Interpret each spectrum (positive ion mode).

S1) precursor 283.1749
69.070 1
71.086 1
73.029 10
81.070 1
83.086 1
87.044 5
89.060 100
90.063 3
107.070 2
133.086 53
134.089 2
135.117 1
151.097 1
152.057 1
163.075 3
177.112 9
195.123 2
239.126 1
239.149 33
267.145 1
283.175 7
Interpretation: [M+H]+, C12H26O7, C(COCCOCCOCCOCCO)OCCO, Hexaethylene glycol [level 2] A positional isomer or stereoisomer could give the same spectrum. Compound class: Organic oxygen compounds / Organooxygen compounds. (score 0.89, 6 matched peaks). Elutes at 0.2 min.

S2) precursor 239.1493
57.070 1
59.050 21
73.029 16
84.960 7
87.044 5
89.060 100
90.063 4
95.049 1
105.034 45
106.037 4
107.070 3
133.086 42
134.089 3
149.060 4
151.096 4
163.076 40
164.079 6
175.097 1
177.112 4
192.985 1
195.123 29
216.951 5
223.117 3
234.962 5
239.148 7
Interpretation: Composition C10H23O6+; not identified further. Likely class: Organooxygen compounds. May be an in-source fragment. Estimated probability 1.00. Elutes at 0.2 min.

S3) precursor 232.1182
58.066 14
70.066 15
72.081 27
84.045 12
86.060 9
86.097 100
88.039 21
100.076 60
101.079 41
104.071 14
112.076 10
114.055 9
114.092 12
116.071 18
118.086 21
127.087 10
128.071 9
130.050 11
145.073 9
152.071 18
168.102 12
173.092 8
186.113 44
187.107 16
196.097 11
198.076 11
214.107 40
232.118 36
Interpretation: Composition C10H18NO5+; not identified further. Likely class: Carboxylic acids and derivatives. Estimated probability 0.99. Elutes at 0.4 min.

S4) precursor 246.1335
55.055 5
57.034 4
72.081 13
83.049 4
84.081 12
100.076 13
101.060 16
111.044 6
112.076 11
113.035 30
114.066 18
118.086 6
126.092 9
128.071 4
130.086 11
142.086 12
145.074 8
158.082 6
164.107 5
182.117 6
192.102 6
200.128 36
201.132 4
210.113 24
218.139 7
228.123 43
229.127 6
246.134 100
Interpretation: Composition C11H20NO5+; not identified further. Estimated probability 0.94. Elutes at 0.4 min.

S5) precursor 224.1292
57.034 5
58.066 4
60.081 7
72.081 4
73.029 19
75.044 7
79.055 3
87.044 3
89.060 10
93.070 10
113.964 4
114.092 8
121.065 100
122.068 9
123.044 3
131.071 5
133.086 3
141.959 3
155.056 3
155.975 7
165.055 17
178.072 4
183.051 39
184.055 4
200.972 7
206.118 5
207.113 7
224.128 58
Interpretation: Composition C12H18NO3+; not identified further. Estimated probability 0.99. Elutes at 0.5 min.

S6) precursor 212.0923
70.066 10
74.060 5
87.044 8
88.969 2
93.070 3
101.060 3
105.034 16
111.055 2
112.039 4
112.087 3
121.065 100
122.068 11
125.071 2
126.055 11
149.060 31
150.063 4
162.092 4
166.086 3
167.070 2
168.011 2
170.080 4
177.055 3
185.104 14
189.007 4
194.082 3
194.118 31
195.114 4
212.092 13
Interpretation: Composition C10H14NO4+; not identified further. Estimated probability 0.95. Elutes at 0.5 min.

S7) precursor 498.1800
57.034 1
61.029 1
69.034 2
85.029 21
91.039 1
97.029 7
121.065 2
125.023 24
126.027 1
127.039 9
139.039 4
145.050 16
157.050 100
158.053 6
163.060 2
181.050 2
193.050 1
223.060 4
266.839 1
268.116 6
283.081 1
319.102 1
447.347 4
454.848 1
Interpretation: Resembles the [M+NH4]+ spectrum of Orcinol gentiobioside (Cc1cc(O)cc(OC2OC(COC3OC(CO)C(O)C(O)C3O)C(O)C(O)C2O)c1, m/z 466.1919); the precursor differs by +O2. So [M+NH4]+ of C19H28O14. Treat the relationship as a lead only. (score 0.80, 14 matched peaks). Elutes at 0.5 min.

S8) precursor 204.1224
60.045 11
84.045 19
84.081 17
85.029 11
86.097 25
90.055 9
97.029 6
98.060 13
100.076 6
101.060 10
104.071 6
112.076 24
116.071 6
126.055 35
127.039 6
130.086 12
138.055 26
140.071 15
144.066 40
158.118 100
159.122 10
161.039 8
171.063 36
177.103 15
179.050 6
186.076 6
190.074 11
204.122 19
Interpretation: Composition C9H18NO4+; not identified further. Likely class: Carboxylic acids and derivatives. Estimated probability 1.00. Elutes at 0.5 min.

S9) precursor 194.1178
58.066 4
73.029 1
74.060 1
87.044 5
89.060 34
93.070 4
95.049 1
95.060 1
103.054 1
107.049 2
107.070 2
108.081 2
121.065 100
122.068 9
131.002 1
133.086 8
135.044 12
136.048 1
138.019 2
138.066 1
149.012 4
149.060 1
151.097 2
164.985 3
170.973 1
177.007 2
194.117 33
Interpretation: Composition C11H16NO2+; not identified further. Estimated probability 0.99. Elutes at 0.5 min.
Candidates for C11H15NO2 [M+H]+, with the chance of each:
N-[2-(4-hydroxyphenyl)ethyl]-N-methylacetamide, CC(=O)N(C)CCc1ccc(O)cc1 0.16
N-[2-(4-hydroxyphenyl)ethyl]propanamide, CCC(=O)NCCc1ccc(O)cc1 0.04
none of these 0.80

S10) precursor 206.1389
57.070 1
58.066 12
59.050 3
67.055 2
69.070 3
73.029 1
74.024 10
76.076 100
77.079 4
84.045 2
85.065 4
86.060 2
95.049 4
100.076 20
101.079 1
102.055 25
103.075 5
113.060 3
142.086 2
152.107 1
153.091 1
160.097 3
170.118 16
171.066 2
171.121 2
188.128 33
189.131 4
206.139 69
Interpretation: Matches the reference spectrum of Dexpanthenol. Formula C9H19NO4, ion [M+H]+, structure CC(C)(CO)C(O)C(=O)NCCCO. (Fatty Acyls). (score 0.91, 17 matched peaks). Elutes at 0.7 min.

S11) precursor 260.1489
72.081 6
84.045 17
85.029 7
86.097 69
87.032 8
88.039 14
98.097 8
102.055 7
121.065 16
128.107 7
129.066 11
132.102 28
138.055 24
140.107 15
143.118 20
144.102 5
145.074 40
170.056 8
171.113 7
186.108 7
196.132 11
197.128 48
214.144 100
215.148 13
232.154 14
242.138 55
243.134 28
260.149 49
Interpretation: Tentative composition C12H22NO5+. Estimated probability 0.74. Elutes at 0.7 min.

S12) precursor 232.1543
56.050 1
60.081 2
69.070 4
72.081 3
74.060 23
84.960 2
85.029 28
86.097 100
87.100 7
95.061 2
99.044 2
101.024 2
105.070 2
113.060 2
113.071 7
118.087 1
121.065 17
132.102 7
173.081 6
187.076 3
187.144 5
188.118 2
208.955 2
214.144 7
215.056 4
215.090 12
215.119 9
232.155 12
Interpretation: Composition C11H22NO4+; not identified further. Estimated probability 1.00. Elutes at 0.7 min.

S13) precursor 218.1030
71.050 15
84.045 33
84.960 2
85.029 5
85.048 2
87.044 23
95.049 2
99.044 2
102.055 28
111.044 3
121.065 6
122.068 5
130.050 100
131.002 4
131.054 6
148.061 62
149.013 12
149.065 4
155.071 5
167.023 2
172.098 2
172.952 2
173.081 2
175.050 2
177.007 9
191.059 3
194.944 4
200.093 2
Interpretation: Ion C9H16NO5+, likely [M+H]+ of C9H15NO5; structure open. Likely class: Carboxylic acids and derivatives. Estimated probability 0.96. Elutes at 0.8 min.
Candidates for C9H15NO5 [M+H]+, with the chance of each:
2-(butanoylamino)pentanedioic acid, CCCC(=O)NC(CCC(=O)O)C(=O)O 0.42
none of these 0.58

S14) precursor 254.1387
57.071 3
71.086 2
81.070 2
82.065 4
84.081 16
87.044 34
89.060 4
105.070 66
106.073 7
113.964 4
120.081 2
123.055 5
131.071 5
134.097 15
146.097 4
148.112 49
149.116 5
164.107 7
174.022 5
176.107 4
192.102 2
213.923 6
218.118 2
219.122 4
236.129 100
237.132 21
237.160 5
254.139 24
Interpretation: Ion C13H20NO4+, likely [M+H]+ of C13H19NO4; structure open. Likely class: Benzene and substituted derivatives. Estimated probability 0.94. Elutes at 0.8 min.

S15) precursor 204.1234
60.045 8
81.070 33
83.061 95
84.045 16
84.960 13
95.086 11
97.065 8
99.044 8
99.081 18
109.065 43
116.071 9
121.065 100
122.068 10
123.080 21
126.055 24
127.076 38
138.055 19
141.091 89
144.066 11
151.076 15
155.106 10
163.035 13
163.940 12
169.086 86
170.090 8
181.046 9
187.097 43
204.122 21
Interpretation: Composition C9H18NO4+; not identified further. Estimated probability 1.00. Elutes at 0.8 min.

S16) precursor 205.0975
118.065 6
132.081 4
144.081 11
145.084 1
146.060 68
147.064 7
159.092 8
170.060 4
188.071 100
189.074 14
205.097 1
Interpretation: Neutral formula C11H12N2O2 ([M+H]+); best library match Tryptophan, SMILES NC(Cc1c[nH]c2ccccc12)C(=O)O. The isomer O=C(O)CNCc1c[nH]c2ccccc12 fits about as well. Compound class: Indoles and derivatives. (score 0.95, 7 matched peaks). Elutes at 1.0 min.

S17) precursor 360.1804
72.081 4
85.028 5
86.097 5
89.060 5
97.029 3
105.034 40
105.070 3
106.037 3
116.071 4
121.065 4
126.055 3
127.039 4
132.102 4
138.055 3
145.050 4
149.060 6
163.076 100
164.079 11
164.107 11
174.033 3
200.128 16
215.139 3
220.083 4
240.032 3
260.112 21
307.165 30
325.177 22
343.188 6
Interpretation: Composition C20H26NO5+; not identified further. Estimated probability 0.90. Elutes at 1.0 min.
Candidates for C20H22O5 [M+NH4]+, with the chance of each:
Di(propylene glycol) dibenzoate, CC(COCC(C)OC(=O)c1ccccc1)OC(=O)c1ccccc1 0.23
2-(2-benzoyloxypropoxy)propyl benzoate, CC(COC(=O)c1ccccc1)OCC(C)OC(=O)c1ccccc1 0.03
none of these 0.74

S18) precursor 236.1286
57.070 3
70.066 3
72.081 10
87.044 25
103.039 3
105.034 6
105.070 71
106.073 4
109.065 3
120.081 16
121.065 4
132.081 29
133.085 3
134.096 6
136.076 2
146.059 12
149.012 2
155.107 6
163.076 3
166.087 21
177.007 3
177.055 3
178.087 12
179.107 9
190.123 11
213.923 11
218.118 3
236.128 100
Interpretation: Composition C13H18NO3+; not identified further. Estimated probability 0.99. Elutes at 1.1 min.

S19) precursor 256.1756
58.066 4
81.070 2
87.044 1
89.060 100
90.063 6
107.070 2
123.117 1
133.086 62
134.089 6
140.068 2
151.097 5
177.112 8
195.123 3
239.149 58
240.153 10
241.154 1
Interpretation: Best structure, with high confidence: pentaethylene glycol, OCCOCCOCCOCCOCCO (C10H22O6, [M+NH4]+). Likely class: Organooxygen compounds. Estimated probability 0.91. Elutes at 1.1 min.
Candidates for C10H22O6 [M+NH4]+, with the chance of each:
pentaethylene glycol, OCCOCCOCCOCCOCCO 0.91
none of these 0.09

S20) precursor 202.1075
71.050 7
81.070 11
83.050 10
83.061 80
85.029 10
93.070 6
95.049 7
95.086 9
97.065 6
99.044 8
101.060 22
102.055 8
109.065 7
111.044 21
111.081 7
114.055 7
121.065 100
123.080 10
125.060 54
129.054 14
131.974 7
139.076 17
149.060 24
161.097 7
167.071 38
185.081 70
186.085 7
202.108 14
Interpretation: Ion C9H16NO4+, likely [M+NH4]+ of C9H12O4; structure open. Estimated probability 0.91. Elutes at 1.1 min.

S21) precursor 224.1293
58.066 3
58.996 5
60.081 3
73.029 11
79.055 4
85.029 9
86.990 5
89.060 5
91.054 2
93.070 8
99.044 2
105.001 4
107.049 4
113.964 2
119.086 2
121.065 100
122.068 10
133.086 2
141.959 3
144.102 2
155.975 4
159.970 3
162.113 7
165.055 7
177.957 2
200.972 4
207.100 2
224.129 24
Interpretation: Composition C12H18NO3+; not identified further. Estimated probability 0.99. Elutes at 1.1 min.

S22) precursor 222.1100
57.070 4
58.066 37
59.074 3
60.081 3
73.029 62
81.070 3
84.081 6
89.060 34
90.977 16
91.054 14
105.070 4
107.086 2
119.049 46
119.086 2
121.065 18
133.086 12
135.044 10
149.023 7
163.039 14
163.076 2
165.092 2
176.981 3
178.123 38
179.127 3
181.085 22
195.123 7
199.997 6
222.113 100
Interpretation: Composition C12H16NO3+; not identified further. Estimated probability 0.91. Elutes at 1.2 min.

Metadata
Organism: Homo sapiens
Acquired on: Q Exactive
Time: day 7
Extract: ethanol-water (9:1)
Material: feces
Method: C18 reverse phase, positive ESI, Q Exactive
Keywords: SEED, untargeted metabolomics, fecal
Repository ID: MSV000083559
